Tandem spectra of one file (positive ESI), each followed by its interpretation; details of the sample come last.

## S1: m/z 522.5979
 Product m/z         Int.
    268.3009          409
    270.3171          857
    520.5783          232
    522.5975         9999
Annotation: Ion formula C36H76N+; adduct and structure open. Likely class: Organonitrogen compounds. Elutes at 10.2 min.
Fragment ions: 522.5975 = C36H76N+ precursor; 270.3171 = C18H40N+; 268.3009 = C18H38N+

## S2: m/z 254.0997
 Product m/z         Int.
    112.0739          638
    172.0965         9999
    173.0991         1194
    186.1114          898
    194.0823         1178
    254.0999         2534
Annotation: C10H17NNaO5+; most likely C10H17NO5 as [M+Na]+. No structure assigned. Likely class: Carboxylic acids and derivatives. Elutes at 10.6 min.
Structure candidates for C10H17NO5 [M+Na]+, most likely first: 2-[acetyl(2-acetyloxyethyl)amino]ethyl acetate, CC(=O)OCCN(CCOC(C)=O)C(C)=O 0.42; (2-acetamido-3-acetyloxybutyl) acetate, CC(=O)NC(COC(C)=O)C(C)OC(C)=O 0.04; CC(=O)OCC(COC(C)=O)N(C)C(C)=O (in silico) 0.03; something else 0.51
Fragment ions: 254.0999 = C10H17NNaO5+ precursor; 194.0823 = C10H12NO3+ (H5NaO2 lost); 186.1114 = C9H16NO3+ (CHNaO2 lost); 172.0965 = C8H14NO3+ (C2H3NaO2 lost); 112.0739 = C4H11NNaO+

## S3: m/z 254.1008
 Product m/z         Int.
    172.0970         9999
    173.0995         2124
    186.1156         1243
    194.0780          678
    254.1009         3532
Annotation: C10H17NNaO5+; most likely C10H17NO5 as [M+Na]+. No structure assigned. Likely class: Carboxylic acids and derivatives. Elutes at 1.0 min.
Structure candidates for C10H17NO5 [M+Na]+, most likely first: 2-[acetyl(2-acetyloxyethyl)amino]ethyl acetate, CC(=O)OCCN(CCOC(C)=O)C(C)=O 0.42; (2-acetamido-3-acetyloxybutyl) acetate, CC(=O)NC(COC(C)=O)C(C)OC(C)=O 0.04; CC(=O)OCC(COC(C)=O)N(C)C(C)=O (in silico) 0.03; something else 0.51
Fragment ions: 254.1009 = C10H17NNaO5+ precursor; 194.0780 = C8H13NNaO3+ (C2H4O2 lost); 172.0970 = C8H14NO3+ (C2H3NaO2 lost)

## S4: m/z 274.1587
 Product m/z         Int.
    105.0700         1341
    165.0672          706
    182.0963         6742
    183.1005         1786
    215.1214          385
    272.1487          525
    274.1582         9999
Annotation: C20H20N+; most likely C20H19N as [M+H]+. No structure assigned. Likely class: Benzene and substituted derivatives. Elutes at 6.9 min.
Fragment ions: 274.1582 = C20H20N+ precursor; 182.0963 = C13H12N+ (C7H8 lost); 105.0700 = C8H9+

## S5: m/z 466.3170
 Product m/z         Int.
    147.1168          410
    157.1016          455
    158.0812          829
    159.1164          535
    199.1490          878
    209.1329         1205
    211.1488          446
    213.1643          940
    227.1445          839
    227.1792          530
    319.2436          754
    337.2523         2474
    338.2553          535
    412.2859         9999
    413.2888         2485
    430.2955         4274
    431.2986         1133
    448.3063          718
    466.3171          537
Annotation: [M+H]+ of glycocholic acid (C26H43NO6); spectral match. CC(CCC(O)=NCC(=O)O)C1CCC2C3C(O)CC4CC(O)CCC4(C)C3CC(O)C12C. Elutes at 3.0 min.
Fragment ions: 466.3171 = C26H44NO6+ precursor; 448.3063 = C26H42NO5+ (H2O lost); 430.2955 = C26H40NO4+ (2 H2O lost); 412.2859 = C26H38NO3+ (3 H2O lost); 337.2523 = C24H33O+; 319.2436 = C24H31+; 227.1792 = C17H23+; 213.1643 = C16H21+; 211.1488 = C16H19+; 209.1329 = C16H17+; 199.1490 = C15H19+; 159.1164 = C12H15+; 158.0812 = C7H12NO3+ from *C(C)CCC(O)=NCC(=O)O; 157.1016 = C12H13+

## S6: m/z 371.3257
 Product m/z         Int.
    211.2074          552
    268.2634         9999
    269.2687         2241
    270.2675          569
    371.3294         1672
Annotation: Ion formula C21H43N2O3+; adduct and structure open. Elutes at 3.7 min.
Fragment ions: 371.3294 = C21H43N2O3+ precursor; 268.2634 = C17H34NO+

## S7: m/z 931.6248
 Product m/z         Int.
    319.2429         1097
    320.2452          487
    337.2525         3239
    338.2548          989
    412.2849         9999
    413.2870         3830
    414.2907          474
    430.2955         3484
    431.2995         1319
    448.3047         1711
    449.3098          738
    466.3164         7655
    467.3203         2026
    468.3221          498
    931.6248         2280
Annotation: Ion formula C52H87N2O12+; adduct and structure open. Likely class: Steroids and steroid derivatives. Elutes at 3.0 min.
Fragment ions: 931.6248 = C52H87N2O12+ precursor; 466.3164 = C26H44NO6+; 448.3047 = C26H42NO5+; 430.2955 = C26H40NO4+; 412.2849 = C26H38NO3+; 337.2525 = C24H33O+; 319.2429 = C24H31+

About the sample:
Sample origin: Cyanobacteria
Acquired on: maXis
Data set: Cyanobacteria Plate 32 33 34
